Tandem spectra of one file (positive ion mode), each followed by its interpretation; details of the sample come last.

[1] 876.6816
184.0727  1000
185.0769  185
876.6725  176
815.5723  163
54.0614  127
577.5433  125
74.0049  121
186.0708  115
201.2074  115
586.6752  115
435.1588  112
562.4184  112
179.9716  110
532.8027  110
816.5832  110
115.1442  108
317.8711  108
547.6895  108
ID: Lipid: PC O-44:6 (C52H94NO7P, [M+H]+). Only the total of carbons and double bonds is known. It comes off at 9.6 min.
Peak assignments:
- m/z 184.0727 C5H15NO4P+
- m/z 562.4184 C34H59O4P+•

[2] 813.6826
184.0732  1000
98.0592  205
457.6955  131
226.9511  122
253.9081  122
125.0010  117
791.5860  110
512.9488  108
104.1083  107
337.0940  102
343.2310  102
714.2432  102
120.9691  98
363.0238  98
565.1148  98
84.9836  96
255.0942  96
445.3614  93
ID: sphingomyelin; SM 42:2;O2; C47H93N2O6P; [M+H]+. It comes off at 7.7 min.
Peak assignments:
- m/z 98.0592 C5H8NO+
- m/z 120.9691 C2H2O4P+
- m/z 184.0732 C5H15NO4P+

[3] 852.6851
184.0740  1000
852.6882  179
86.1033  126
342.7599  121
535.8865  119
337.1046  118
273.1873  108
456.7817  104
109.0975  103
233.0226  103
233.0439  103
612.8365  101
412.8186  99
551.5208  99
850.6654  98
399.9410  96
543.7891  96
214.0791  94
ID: [M+H]+ of PC O-42:4, C50H94NO7P (rule-based lipid annotation). It comes off at 9.8 min.
Peak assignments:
- m/z 184.0740 C5H15NO4P+
- m/z 551.5208 C39H67O+
- m/z 852.6882 C50H95NO7P+ precursor

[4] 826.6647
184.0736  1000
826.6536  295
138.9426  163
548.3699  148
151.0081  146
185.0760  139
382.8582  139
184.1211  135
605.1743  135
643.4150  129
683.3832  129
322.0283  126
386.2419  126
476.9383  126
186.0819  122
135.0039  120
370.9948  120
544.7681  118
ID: Lipid: PC O-40:3 (C48H92NO7P, [M+H]+). Only the total of carbons and double bonds is known. It comes off at 8.2 min.
Peak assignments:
- m/z 138.9426 CO6P+
- m/z 184.0736 C5H15NO4P+
- m/z 548.3699 C28H55NO7P+

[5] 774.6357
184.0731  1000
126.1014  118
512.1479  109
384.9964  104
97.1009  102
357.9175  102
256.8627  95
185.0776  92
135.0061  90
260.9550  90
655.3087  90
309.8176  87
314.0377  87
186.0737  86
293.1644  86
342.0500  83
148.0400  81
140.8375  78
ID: [M+H]+ of PC O-36:1, C44H88NO7P (rule-based lipid annotation). Sum composition; the individual chains are not resolved. It comes off at 7.6 min.
Peak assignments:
- m/z 97.1009 C7H13+
- m/z 148.0400 C8H6NO2+
- m/z 184.0731 C5H15NO4P+

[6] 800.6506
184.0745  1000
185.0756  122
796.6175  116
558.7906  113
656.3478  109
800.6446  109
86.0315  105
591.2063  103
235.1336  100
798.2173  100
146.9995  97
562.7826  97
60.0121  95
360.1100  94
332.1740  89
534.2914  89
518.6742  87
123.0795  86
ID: Level 3: PC O-38:2 | C46H90NO7P | [M+H]+. It comes off at 9.8 min.
Peak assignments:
- m/z 123.0795 C8H11O+
- m/z 235.1336 C14H19O3+
- m/z 800.6446 C46H91NO7P+ precursor

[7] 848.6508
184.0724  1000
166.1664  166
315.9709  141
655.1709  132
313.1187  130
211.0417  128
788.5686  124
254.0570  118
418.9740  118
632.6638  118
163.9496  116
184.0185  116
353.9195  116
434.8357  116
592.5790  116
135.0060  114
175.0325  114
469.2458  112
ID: Level 3: PC O-42:6 | C50H90NO7P | [M+H]+. Sum composition; the individual chains are not resolved. It comes off at 9.1 min.
Peak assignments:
- m/z 163.9496 C3HO6P+•
- m/z 184.0724 C5H15NO4P+
- m/z 254.0570 C11H13NO4P+
- m/z 313.1187 C15H22O5P+
- m/z 592.5790 C42H74N+
- m/z 788.5686 C47H81O7P+•

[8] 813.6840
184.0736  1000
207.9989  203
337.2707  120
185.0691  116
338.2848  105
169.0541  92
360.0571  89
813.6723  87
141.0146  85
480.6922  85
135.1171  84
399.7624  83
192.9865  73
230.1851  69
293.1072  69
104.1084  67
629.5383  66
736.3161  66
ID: [M+H]+ of SM 42:2;O2, C47H93N2O6P (rule-based lipid annotation). Sum composition; the individual chains are not resolved. It comes off at 8.2 min.
Peak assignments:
- m/z 135.1171 C10H15+
- m/z 184.0736 C5H15NO4P+
- m/z 185.0691 C4H14N2O4P+
- m/z 338.2848 C24H36N+
- m/z 629.5383 C36H74N2O4P+

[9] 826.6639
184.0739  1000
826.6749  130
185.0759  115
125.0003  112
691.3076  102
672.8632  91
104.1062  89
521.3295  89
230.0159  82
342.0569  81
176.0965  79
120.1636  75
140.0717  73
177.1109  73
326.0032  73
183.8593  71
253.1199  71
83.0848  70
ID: ether phosphatidylcholine; PC O-40:3; C48H92NO7P; [M+H]+. Only the total of carbons and double bonds is known. It comes off at 8.8 min.
Peak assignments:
- m/z 83.0848 C6H11+
- m/z 104.1062 C5H14NO+
- m/z 125.0003 C2H6O4P+
- m/z 140.0717 C7H10NO2+
- m/z 184.0739 C5H15NO4P+
- m/z 253.1199 C10H22O5P+
- m/z 826.6749 C48H93NO7P+ precursor

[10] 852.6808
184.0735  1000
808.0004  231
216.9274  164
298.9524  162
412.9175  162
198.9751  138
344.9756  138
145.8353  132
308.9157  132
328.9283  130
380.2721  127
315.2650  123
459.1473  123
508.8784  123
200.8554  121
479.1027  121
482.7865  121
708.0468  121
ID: [M+H]+ of PC O-42:4, C50H94NO7P (rule-based lipid annotation). Sum composition; the individual chains are not resolved. It comes off at 8.1 min.
Peak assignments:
- m/z 184.0735 C5H15NO4P+

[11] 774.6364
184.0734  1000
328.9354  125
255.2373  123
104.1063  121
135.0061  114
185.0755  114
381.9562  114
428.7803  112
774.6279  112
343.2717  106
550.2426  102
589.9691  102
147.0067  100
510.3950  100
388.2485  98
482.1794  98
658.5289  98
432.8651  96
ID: [M+H]+ of PC O-36:1, C44H88NO7P (rule-based lipid annotation). It comes off at 8.0 min.
Peak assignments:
- m/z 104.1063 C5H14NO+
- m/z 184.0734 C5H15NO4P+
- m/z 510.3950 C26H57NO6P+
- m/z 774.6279 C44H89NO7P+ precursor

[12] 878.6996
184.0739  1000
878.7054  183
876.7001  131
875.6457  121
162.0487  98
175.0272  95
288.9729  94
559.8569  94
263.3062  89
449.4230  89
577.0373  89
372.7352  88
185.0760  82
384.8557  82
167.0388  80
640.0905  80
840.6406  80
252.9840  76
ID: Lipid: PC O-44:5 (C52H96NO7P, [M+H]+). It comes off at 9.9 min.
Peak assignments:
- m/z 184.0739 C5H15NO4P+

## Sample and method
Organism or sample type: Homo sapiens
Instrument: maXis
This injection: method: C18 reversed-phase, positive ESI, maXis qTOF; material: mouth rinse
Project: Cross Sectional CF Sputum Samples
Accession: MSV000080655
